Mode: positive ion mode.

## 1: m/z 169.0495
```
81.0337=7 C5H5O+ (loss of C3H4O3)
81.0700=4
109.0284=29 C6H5O2+ (loss of C2H4O2)
109.0648=8
111.0076=6 C5H3O3+ (loss of C3H6O)
111.0441=12 C6H7O2+ (loss of C2H2O2)
123.0804=4
125.0597=2
126.0311=21 C6H6O3+•
141.0546=100 C7H9O3+ (loss of CO)
151.0391=5 C8H7O3+ (loss of H2O)
151.0754=3
154.0262=6
169.0495=62 C8H9O4+ (precursor)
```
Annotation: Composition C8H9O4+; not identified further. Estimated probability 1.00. Eluted at 1.8 min.

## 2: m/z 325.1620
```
75.9722=1
267.1205=2 C12H20NaO5+ (loss of C3H6O)
307.1175=2
307.1511=12 C15H24NaO5+ (loss of H2O)
325.1615=100 C15H26NaO6+ (precursor)
```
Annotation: C15H26NaO6+; most likely C15H26O6 as [M+Na]+. No structure assigned. Estimated probability 0.96. Eluted at 1.9 min.

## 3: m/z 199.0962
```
93.0698=32 C7H9+ (loss of C3H6O4)
95.0491=100 C6H7O+ (loss of C4H8O3)
97.0648=19 C6H9O+ (loss of C4H6O3)
99.0440=55 C5H7O2+ (loss of C5H8O2)
107.0855=16 C8H11+ (loss of C2H4O4)
111.0805=23 C7H11O+ (loss of C3H4O3)
135.0804=46 C9H11O+ (loss of CH2O2 + H2O)
137.0595=15 C8H9O2+ (loss of C2H6O2)
139.0753=30 C8H11O2+ (loss of C2H4O2)
140.0468=38 C7H8O3+•
153.0911=22 C9H13O2+ (loss of CH2O2)
163.0751=31 C10H11O2+ (loss of 2 H2O)
181.0860=60 C10H13O3+ (loss of H2O)
199.0960=51 C10H15O4+ (precursor)
```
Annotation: C10H15O4+; most likely C10H14O4 as [M+H]+. No structure assigned. Estimated probability 0.85. Eluted at 1.9 min.

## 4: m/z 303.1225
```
131.0492=5 C9H7O+ (loss of C8H12O4)
137.0597=100 C8H9O2+ (loss of C9H10O3)
151.0389=5 C8H7O3+ (loss of C9H12O2)
151.0751=9 C9H11O2+ (loss of C8H8O3)
153.0547=5 C8H9O3+ (loss of C9H10O2)
163.0754=6 C10H11O2+ (loss of C7H8O3)
165.0700=9 C13H9+ (loss of C4H10O5)
167.0710=5 C9H11O3+ (loss of C8H8O2)
183.0803=20 C13H11O+ (loss of C4H8O4)
211.0751=25 C14H11O2+ (loss of C3H8O3)
221.0596=4 C15H9O2+ (loss of C2H10O3)
243.1018=12 C15H15O3+ (loss of C2H4O2)
271.0960=19 C16H15O4+ (loss of CH4O)
288.0996=9
```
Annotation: Composition C17H19O5+; not identified further. Estimated probability 1.00. Eluted at 2.0 min.

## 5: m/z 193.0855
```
93.0700=18 C7H9+ (loss of C4H4O3)
105.0699=63 C8H9+ (loss of C3H4O3)
107.0856=11 C8H11+ (loss of C3H2O3)
115.0544=10 C9H7+ (loss of C2H6O3)
119.0856=10 C9H11+ (loss of C2H2O3)
133.0647=73 C9H9O+ (loss of C2H4O2)
133.1011=26
135.0804=76 C9H11O+ (loss of C2H2O2)
147.0804=15 C10H11O+ (loss of CH2O2)
147.1167=9
151.1117=13
161.0597=100 C10H9O2+ (loss of CH4O)
175.1118=13
193.0856=61 C11H13O3+ (precursor)
```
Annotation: Composition C11H13O3+; not identified further. Estimated probability 1.00. Eluted at 2.0 min.

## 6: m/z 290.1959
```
83.0857=2
95.0856=4
109.1013=8 C8H13+ (loss of C6H15NO5)
124.0064=3
154.1226=73 C9H16NO+ (loss of C5H12O4)
172.1331=100 C9H18NO2+ (loss of C5H10O3)
200.1280=18 C10H18NO3+ (loss of C4H10O2)
201.1121=47 C10H17O4+ (loss of C4H11NO)
218.1390=25 C10H20NO4+ (loss of C4H8O)
244.1898=4 C13H26NO3+ (loss of CH2O2)
290.1973=36 C14H28NO5+ (precursor)
```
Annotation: C14H28NO5+; most likely C14H27NO5 as [M+H]+. No structure assigned. Class: Carboxylic acids and derivatives. Estimated probability 0.78. Eluted at 2.0 min.

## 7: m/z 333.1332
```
121.0645=7 C8H9O+
123.0441=6 C7H7O2+
133.0643=4 C9H9O+
137.0596=67 C8H9O2+ (loss of C10H12O4)
167.0704=100 C9H11O3+ (loss of C9H10O3)
181.0650=6 C13H9O+ (loss of C5H12O5)
181.0862=9 C10H13O3+ (loss of C8H8O3)
193.0863=7 C11H13O3+ (loss of C7H8O3)
213.0912=6 C14H13O2+ (loss of C4H8O4)
253.2193=4
273.1114=9 C16H17O4+ (loss of C2H4O2)
288.0976=6
301.1076=10 C17H17O5+ (loss of CH4O)
318.1132=4
```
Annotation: Composition C18H21O6+; not identified further. Estimated probability 1.00. Eluted at 2.1 min.

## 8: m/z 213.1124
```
79.0543=2
103.0542=4
105.0700=2
107.0491=42 C7H7O+ (loss of C4H10O3)
135.0803=15 C9H11O+ (loss of C2H6O3)
154.0624=2
163.0753=29 C10H11O2+ (loss of CH6O2)
167.0702=100 C9H11O3+ (loss of C2H6O)
169.0757=2
180.0781=4
195.1015=16 C11H15O3+ (loss of H2O)
```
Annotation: Composition C11H17O4+; not identified further. Class: Phenols. Estimated probability 1.00. Eluted at 2.1 min.

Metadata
Species named by the depositors: Homo sapiens
Acquired on: Q Exactive
Study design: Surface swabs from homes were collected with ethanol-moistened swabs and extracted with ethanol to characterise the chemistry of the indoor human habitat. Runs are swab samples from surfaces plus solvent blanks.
Extract: ethanol
Material: surface swab
Setting: house
Study: Homechem LCMS data
